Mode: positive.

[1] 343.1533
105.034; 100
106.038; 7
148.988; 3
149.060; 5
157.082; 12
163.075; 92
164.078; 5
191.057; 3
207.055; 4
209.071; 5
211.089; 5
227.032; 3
[M+H]+ of C20H22O5: Di(propylene glycol) dibenzoate, CC(COCC(C)OC(=O)c1ccccc1)OC(=O)c1ccccc1, or an isomer much like it. Likely class: Benzene and substituted derivatives. tR 0.7 min.
Fragment ions: m/z 163.075 C10H11O2+; m/z 149.060 C9H9O2+; m/z 105.034 C7H5O+
Possible structures for C20H22O5 [M+H]+ (probability): Di(propylene glycol) dibenzoate, CC(COCC(C)OC(=O)c1ccccc1)OC(=O)c1ccccc1, p=0.25; 2-(2-benzoyloxypropoxy)propyl benzoate, CC(COC(=O)c1ccccc1)OCC(C)OC(=O)c1ccccc1, p=0.11; 3-(3-benzoyloxypropoxy)propyl benzoate, O=C(OCCCOCCCOC(=O)c1ccccc1)c1ccccc1, p=0.07; 2-(1-benzoyloxypropan-2-yloxy)propyl benzoate, CC(COC(=O)c1ccccc1)OC(C)COC(=O)c1ccccc1, p=0.06; other, p=0.51

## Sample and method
Organism: Homo sapiens
MS platform: maXis
Preparation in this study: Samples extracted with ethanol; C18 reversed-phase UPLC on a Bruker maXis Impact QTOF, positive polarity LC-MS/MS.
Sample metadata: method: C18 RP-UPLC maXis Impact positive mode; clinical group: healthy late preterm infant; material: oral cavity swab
Keywords: SEED, untargeted metabolomics, skin, fecal, oral
